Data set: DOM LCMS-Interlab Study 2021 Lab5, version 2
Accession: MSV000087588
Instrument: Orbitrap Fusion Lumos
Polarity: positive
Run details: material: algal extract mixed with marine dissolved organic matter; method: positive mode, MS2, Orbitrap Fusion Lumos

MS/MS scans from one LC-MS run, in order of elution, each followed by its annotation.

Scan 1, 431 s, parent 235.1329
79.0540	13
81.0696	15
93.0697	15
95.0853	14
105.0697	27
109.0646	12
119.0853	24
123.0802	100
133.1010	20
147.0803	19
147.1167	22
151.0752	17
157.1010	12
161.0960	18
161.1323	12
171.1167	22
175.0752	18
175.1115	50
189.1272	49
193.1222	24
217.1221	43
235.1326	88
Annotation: Main product ions: 217.1221 C14H17O2+, 189.1272 C13H17O+, 175.1115 C12H15O+, 123.0802 C8H11O+. Level 3: related to the [M+H]+ ion of 1,2-Dihydro-alpha-santonin, CC1=C2C3OC(=O)C(C)C3CCC2(C)CCC1=O, with -CH2 (-14.0157 Da). Likely C14H18O3, observed as [M+H]+. Most simply one CH2 fewer (demethylated form or lower homolog), position undetermined. The link is tentative.

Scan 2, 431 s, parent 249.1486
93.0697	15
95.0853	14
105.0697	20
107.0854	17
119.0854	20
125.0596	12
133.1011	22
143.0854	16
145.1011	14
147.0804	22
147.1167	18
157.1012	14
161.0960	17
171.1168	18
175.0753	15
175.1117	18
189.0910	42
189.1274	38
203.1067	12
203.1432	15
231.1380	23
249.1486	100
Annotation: Ion C15H21O3+, likely [M+H]+ of C15H20O3; structure open.

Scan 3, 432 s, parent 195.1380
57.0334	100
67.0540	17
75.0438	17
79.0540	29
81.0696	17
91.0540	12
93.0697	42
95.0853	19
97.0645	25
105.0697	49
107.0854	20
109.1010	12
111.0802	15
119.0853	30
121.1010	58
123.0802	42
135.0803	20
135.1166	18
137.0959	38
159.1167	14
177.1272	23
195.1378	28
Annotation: The ion is C12H19O2+.

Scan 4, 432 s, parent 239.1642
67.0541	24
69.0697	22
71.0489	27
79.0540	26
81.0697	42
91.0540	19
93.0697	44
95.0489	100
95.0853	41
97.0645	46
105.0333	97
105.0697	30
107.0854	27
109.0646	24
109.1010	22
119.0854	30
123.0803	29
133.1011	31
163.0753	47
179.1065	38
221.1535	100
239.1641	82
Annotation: Ion C14H23O3+, likely [M+H]+ of C14H22O3; structure open.

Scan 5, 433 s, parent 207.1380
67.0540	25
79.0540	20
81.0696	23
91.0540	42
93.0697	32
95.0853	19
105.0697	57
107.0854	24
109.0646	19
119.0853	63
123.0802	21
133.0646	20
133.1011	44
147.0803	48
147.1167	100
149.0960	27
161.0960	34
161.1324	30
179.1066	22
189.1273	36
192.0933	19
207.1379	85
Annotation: The ion is C13H19O2+.

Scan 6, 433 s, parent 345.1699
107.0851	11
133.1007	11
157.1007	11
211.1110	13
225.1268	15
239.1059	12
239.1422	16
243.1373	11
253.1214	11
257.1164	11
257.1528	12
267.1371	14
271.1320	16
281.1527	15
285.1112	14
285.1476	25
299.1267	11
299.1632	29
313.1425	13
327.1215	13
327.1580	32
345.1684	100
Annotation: The ion is C20H25O5+.

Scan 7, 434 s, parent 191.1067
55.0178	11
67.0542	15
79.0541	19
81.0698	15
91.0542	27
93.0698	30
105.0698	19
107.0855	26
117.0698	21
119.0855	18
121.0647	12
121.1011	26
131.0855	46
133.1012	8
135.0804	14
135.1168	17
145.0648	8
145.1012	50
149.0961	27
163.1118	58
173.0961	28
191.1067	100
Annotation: The ion is C12H15O2+.

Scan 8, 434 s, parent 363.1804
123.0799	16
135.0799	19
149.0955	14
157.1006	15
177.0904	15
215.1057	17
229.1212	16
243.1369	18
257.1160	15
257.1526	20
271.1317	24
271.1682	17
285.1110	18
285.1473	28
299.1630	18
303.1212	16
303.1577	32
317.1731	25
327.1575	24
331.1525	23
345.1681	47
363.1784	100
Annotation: The ion is C20H27O6+.

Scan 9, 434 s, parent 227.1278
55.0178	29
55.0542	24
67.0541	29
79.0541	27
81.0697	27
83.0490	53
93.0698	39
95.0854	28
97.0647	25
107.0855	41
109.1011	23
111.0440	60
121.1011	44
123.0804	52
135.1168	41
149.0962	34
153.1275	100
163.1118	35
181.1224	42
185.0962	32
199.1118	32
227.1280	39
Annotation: Ion C12H19O4+, likely [M+H]+ of C12H18O4; structure open.

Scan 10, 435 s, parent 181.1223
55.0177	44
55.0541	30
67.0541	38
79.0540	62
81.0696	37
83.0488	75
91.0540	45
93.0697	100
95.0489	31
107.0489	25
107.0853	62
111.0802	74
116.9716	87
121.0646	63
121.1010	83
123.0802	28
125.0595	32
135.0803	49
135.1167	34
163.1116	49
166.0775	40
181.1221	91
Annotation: The ion is C11H17O2+.

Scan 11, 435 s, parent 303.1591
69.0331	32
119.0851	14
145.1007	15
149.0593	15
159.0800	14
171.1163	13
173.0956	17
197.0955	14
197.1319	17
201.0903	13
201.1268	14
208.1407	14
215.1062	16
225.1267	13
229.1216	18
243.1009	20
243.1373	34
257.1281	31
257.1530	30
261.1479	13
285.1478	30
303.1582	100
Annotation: Fragments: 243.1373 C16H19O2+, 69.0331 C4H5O+. The ion is C18H23O4+.

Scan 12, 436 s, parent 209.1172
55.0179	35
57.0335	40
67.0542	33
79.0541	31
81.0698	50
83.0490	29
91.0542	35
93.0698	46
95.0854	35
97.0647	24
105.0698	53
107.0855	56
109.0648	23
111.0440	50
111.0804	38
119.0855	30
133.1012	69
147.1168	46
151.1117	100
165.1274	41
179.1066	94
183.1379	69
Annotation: The ion is C12H17O3+.

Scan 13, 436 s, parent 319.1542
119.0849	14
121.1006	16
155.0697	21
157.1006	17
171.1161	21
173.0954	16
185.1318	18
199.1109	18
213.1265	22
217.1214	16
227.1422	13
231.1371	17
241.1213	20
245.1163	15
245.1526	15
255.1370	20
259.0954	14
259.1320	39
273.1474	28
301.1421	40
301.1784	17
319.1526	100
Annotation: The ion is C18H23O5+.

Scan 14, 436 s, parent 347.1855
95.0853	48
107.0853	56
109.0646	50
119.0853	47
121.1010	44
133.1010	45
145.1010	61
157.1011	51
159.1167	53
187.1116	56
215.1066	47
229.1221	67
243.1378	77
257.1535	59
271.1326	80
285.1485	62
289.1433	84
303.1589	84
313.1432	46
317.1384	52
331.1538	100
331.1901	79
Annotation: The ion is C20H27O5+.

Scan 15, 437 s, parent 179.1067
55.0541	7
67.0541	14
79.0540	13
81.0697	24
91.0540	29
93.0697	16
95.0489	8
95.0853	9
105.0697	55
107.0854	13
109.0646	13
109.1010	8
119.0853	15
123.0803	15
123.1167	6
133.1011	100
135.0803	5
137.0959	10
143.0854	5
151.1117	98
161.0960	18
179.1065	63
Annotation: The ion is C11H15O2+.

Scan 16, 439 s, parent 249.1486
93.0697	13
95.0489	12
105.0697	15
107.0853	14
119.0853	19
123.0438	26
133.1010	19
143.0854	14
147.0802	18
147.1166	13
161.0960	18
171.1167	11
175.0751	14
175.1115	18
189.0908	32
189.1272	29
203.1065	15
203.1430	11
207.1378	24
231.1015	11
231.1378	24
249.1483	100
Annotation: Ion C15H21O3+, likely [M+H]+ of C15H20O3; structure open.

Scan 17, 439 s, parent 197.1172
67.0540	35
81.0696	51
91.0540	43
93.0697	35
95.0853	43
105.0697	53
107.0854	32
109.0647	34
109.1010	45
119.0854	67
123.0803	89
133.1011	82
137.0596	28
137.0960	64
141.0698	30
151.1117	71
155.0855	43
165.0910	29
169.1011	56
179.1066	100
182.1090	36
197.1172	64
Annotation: Ion C11H17O3+, likely [M+H]+ of C11H16O3; structure open.

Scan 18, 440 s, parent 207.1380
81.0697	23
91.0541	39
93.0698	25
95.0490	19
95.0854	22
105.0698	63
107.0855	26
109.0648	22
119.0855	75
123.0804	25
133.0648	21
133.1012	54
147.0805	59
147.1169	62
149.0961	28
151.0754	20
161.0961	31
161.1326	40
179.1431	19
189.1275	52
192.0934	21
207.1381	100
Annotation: Assigned ions: 147.1169 C11H15+, 147.0805 C10H11O+, 119.0855 C9H11+, 105.0698 C8H9+. The ion is C13H19O2+.

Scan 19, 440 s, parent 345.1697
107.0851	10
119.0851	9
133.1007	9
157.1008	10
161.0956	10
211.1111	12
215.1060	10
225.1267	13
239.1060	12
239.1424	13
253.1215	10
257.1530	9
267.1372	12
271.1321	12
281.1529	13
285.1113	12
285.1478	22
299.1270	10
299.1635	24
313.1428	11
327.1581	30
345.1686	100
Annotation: Peaks explained: 327.1581 C20H23O4+, 299.1635 C19H23O3+, 285.1478 C18H21O3+. The ion is C20H25O5+.

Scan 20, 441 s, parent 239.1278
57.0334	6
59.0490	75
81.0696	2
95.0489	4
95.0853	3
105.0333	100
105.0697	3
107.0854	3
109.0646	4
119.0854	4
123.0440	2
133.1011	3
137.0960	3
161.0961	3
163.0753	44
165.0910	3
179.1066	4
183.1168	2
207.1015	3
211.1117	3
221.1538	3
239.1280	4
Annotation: Ion C13H19O4+, likely [M+H]+ of C13H18O4; structure open.
Structure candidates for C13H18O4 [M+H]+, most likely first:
- 2-[2-(2-methoxyethoxy)ethoxy]-1-phenylethanone, COCCOCCOCC(=O)c1ccccc1 (0.14)
- 1-(2-hydroxypropoxy)propan-2-yl benzoate, CC(O)COCC(C)OC(=O)c1ccccc1 (0.09)
- something else (0.77)

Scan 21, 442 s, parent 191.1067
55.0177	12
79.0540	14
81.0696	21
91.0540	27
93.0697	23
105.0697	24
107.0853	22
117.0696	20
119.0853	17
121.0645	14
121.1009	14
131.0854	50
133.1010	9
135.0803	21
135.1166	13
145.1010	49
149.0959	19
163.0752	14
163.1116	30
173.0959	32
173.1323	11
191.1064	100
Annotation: The ion is C12H15O2+.

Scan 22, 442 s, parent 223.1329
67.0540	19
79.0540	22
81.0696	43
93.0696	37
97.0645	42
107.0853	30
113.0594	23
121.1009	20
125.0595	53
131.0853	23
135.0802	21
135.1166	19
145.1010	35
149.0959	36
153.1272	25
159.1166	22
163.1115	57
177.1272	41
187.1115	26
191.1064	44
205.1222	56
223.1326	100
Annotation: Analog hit: parthenolide | C=C1C(=O)OC2C1CCC(C)=CCCC1(C)OC21 | [M+H]+ | delta -26.0157 | -C2H2. Ion C13H19O3+, neutral C13H18O3. The scaffold is a hypothesis.

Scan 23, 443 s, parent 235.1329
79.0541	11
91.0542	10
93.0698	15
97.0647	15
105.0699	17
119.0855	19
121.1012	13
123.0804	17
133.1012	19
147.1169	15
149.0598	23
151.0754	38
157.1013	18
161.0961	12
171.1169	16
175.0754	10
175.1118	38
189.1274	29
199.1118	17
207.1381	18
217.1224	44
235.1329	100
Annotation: Assigned ions: 217.1224 C14H17O2+, 175.1118 C12H15O+, 151.0754 C9H11O2+. The ion is C14H19O3+.

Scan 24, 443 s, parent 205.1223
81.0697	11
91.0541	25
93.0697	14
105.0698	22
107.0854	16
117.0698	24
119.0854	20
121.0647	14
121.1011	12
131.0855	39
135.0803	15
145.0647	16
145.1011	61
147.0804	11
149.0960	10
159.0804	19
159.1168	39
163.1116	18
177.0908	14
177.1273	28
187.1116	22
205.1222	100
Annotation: The ion is C13H17O2+. Possibly formed in the source.

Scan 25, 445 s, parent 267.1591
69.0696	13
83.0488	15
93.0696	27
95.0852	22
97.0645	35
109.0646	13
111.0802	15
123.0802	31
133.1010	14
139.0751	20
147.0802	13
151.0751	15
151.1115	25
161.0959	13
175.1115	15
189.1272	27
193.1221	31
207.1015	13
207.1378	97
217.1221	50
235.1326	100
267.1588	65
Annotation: The ion is C15H23O4+.
